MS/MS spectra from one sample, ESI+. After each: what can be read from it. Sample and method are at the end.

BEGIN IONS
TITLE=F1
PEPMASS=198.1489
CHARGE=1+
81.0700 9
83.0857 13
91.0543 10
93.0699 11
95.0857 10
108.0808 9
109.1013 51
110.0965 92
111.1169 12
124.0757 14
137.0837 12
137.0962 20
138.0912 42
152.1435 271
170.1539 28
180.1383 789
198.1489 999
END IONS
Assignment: The ion is C11H20NO2+. RT = 5.5 min

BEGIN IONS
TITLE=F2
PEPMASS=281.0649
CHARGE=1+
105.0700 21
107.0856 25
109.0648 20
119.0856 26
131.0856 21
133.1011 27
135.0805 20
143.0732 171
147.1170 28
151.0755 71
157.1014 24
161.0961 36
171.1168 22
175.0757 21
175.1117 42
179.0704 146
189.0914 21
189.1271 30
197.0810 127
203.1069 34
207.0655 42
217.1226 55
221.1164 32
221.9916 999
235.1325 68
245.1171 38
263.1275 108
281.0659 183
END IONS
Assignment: The ion is C13H18BrN2+. RT = 5.6 min.
Possible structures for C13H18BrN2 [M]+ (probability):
  2-(5-bromo-1H-indol-3-yl)ethyl-trimethylazanium, C[N+](C)(C)CCc1c[nH]c2ccc(Br)cc12: 0.07
  C[N+](C)(C)CCc1c[nH]c2cc(Br)ccc12 (in silico): 0.06
  none of these: 0.87

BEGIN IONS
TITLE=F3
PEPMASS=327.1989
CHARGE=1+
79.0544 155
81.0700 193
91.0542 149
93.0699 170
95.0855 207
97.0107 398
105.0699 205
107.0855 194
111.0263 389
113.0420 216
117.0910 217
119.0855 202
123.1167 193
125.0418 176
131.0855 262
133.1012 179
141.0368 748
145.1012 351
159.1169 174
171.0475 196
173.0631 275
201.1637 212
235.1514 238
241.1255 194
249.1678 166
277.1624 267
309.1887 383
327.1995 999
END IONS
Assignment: The ion is C18H31O3S+. RT = 5.4 min

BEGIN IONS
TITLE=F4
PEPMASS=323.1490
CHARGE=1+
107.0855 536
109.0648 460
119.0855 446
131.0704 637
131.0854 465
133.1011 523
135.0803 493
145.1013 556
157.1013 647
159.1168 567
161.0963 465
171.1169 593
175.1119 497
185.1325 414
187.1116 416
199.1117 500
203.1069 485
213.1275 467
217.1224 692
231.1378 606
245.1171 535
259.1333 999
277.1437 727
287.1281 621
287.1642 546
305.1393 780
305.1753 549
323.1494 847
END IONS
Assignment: C17H23O6+; most likely C17H22O6 as [M+H]+. No structure assigned. RT = 5.7 min

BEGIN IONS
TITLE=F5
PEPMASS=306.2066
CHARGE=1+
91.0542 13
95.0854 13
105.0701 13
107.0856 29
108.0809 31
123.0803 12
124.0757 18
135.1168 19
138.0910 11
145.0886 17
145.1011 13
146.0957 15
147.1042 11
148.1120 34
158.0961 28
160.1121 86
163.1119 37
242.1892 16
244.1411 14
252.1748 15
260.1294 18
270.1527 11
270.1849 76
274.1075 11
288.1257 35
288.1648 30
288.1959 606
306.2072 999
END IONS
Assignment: C18H28NO3+; most likely C18H27NO3 as [M+H]+. No structure assigned. RT = 5.7 min

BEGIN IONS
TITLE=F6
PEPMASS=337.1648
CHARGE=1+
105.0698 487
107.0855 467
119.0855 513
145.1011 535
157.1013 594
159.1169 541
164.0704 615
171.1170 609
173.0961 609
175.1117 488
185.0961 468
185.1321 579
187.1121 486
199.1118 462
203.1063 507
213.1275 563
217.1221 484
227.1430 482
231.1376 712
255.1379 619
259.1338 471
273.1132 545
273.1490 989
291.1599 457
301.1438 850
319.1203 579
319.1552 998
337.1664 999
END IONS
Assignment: C18H25O6+; most likely C18H24O6 as [M+H]+. No structure assigned. RT = 5.4 min

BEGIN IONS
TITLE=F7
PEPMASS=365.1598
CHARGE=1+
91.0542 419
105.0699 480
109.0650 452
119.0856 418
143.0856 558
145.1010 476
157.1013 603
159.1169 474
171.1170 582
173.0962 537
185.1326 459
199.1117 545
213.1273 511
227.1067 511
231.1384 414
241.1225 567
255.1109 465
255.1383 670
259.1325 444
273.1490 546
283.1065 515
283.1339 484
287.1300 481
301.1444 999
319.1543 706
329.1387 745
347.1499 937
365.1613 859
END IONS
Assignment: C19H25O7+; most likely C19H24O7 as [M+H]+. No structure assigned. RT = 5.4 min

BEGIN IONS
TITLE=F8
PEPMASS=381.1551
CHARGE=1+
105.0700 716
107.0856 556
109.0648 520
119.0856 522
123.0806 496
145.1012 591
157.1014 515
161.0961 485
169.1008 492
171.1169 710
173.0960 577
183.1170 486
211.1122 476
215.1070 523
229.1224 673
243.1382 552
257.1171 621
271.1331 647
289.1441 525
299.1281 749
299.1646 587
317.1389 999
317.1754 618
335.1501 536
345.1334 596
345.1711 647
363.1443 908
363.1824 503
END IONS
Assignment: No annotation. RT = 5.5 min

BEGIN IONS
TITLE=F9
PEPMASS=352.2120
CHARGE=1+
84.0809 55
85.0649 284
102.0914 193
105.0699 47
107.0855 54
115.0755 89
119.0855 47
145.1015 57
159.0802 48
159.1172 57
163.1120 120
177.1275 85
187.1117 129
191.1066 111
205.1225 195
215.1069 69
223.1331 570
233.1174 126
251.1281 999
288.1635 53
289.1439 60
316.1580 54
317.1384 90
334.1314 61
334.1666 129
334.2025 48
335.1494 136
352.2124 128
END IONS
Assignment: The ion is C19H30NO5+. RT = 5.5 min

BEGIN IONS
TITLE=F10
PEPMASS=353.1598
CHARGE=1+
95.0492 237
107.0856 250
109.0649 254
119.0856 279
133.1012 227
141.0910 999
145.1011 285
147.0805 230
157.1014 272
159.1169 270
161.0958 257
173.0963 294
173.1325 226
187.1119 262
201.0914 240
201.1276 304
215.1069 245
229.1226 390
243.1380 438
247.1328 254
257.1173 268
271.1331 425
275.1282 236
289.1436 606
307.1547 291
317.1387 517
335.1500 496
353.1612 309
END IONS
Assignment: C18H25O7+; most likely C18H24O7 as [M+H]+. No structure assigned. RT = 5.4 min.
Possible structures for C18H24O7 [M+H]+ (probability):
  CC1C(=O)OC2CC34C5CC(C(C)(C)C)C3C(O)OC4(C(=O)O5)C21O: 0.08
  CC1C2OC3=C(C(=O)OC3(C)O)C(=O)C1(C)C1CCCCC1(O)C2O: 0.03
  C=C(C)C1C2OC(=O)C1C1(O)C3OC3C3(CCC(C)(O)O3)C1(C)C2O: 0.03
  none of these: 0.86

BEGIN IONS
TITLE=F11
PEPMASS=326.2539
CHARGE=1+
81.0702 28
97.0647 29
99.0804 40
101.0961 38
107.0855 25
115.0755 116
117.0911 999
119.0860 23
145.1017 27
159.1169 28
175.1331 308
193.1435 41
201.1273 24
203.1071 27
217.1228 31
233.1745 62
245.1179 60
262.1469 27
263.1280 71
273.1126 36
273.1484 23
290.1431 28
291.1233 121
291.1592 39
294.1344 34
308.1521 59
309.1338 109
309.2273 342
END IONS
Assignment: C15H36NO6+; most likely C15H32O6 as [M+NH4]+. No structure assigned. Likely class: Organooxygen compounds. RT = 5.5 min

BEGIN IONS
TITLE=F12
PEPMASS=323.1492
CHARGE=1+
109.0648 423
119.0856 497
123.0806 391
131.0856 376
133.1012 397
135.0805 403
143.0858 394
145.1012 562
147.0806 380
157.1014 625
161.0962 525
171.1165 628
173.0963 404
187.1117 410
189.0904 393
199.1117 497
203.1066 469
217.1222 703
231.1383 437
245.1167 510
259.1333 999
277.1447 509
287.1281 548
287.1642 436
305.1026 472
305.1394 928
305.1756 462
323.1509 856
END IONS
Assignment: C17H23O6+; most likely C17H22O6 as [M+H]+. No structure assigned. RT = 5.3 min

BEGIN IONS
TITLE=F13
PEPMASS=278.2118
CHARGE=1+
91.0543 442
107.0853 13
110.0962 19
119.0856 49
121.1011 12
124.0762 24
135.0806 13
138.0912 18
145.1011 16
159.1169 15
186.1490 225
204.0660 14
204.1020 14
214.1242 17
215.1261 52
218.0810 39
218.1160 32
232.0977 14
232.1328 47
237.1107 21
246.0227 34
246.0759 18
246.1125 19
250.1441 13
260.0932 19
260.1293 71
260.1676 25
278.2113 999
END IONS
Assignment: The ion is C17H28NO2+. RT = 5.7 min.
Possible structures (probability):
  C[N+](C)(CCCCCCCC(=O)O)Cc1ccccc1 as [M]+ (in silico): 0.11
  10-(benzylamino)decanoic acid, O=C(O)CCCCCCCCCNCc1ccccc1 as [M+H]+: 0.05
  none of these: 0.84

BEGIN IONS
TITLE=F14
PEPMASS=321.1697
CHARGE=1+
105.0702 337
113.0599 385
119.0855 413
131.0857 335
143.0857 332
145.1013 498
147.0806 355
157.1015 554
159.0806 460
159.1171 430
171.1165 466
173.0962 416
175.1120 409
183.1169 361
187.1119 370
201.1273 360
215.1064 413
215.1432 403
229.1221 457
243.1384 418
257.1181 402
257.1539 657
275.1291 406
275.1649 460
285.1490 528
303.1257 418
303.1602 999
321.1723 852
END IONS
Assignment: Not annotated. RT = 5.6 min

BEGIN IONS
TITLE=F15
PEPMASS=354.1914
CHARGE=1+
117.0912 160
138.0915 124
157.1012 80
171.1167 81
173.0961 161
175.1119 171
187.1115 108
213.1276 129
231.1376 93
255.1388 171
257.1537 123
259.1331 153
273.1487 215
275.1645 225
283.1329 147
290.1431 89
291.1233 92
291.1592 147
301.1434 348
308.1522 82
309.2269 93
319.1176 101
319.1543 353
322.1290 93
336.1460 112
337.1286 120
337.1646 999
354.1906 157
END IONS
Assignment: The ion is C18H28NO6+. RT = 5.3 min

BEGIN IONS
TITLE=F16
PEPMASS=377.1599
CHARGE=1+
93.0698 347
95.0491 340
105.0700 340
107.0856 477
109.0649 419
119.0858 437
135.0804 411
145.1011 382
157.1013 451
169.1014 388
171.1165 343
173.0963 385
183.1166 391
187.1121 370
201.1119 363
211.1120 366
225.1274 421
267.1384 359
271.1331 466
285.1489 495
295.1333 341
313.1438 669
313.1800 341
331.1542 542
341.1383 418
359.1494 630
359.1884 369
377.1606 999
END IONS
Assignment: The ion is C20H25O7+. RT = 5.7 min

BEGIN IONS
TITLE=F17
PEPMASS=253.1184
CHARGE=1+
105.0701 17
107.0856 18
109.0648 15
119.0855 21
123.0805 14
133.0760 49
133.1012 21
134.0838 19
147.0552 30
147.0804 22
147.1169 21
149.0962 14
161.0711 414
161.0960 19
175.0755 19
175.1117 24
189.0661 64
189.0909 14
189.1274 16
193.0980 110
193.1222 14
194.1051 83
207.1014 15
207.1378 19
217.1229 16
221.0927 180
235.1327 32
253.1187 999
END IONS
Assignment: C12H17N2O4+; most likely C12H16N2O4 as [M+H]+. No structure assigned. RT = 5.6 min.
Possible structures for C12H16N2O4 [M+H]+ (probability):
  methyl 3-[5-(3-methoxy-3-oxopropyl)pyrazin-2-yl]propanoate, COC(=O)CCc1cnc(CCC(=O)OC)cn1: 0.11
  none of these: 0.89

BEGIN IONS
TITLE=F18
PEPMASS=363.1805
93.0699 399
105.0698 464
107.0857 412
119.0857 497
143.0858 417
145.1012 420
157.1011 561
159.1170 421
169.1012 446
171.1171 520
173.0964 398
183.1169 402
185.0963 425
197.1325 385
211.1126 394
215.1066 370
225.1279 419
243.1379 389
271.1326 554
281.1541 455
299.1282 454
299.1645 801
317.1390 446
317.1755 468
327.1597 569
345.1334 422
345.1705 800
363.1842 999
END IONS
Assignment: Unknown. RT = 5.7 min

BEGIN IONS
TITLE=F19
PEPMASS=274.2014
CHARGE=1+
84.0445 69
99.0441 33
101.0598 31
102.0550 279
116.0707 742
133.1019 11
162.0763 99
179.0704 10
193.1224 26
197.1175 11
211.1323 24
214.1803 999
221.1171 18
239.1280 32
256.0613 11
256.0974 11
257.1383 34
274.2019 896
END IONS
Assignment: C14H28NO4+; most likely C14H27NO4 as [M+H]+. No structure assigned. Likely class: Carboxylic acids and derivatives. RT = 5.3 min.
Possible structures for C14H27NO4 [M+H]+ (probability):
  3-[2-carboxyethyl(octyl)amino]propanoic acid, CCCCCCCCN(CCC(=O)O)CCC(=O)O: 0.36
  3-[2-carboxyethyl(2-ethylhexyl)amino]propanoic acid, CCCCC(CC)CN(CCC(=O)O)CCC(=O)O: 0.18
  none of these: 0.46

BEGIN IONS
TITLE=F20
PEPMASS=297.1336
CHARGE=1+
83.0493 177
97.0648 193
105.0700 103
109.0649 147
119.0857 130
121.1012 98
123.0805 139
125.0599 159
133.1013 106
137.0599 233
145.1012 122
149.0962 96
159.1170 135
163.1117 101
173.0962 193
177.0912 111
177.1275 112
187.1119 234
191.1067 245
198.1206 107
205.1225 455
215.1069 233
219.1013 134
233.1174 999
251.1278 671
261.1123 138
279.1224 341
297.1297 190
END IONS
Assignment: C15H21O6+; most likely C15H20O6 as [M+H]+. No structure assigned. RT = 5.3 min

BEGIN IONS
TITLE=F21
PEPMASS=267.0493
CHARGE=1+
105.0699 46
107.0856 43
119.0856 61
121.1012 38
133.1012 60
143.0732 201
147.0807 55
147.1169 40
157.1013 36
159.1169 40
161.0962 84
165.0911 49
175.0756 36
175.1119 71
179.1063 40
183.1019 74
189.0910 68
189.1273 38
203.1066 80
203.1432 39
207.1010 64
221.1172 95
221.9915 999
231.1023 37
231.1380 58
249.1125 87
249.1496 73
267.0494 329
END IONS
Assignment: C12H16BrN2+; most likely C12H15BrN2 as [M+H]+. No structure assigned. Likely class: Indoles and derivatives. RT = 5.5 min

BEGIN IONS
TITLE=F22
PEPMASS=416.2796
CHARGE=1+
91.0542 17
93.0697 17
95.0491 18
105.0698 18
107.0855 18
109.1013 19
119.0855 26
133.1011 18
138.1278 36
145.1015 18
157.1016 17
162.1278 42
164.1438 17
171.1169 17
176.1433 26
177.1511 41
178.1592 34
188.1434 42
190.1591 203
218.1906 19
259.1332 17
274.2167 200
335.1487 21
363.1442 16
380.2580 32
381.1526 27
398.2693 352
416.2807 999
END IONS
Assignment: C25H38NO4+; most likely C25H37NO4 as [M+H]+. No structure assigned. RT = 5.5 min.
Possible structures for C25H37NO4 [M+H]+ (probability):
  Phomacin C, CC1=CC2C=C(C)C(C)C3C(CC(C)C)NC(=O)C23C(=O)C=CC(O)CC(CO)C1: 0.09
  Cytochrysin B, CC1=CC2C=C(C)C(C)C3C(CC(C)C)NC(=O)C23OC(=O)C=CC(O)CC(C)C1: 0.04
  none of these: 0.87

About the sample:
Source given for the study: environmental samples
Instrument: Q Exactive
Material: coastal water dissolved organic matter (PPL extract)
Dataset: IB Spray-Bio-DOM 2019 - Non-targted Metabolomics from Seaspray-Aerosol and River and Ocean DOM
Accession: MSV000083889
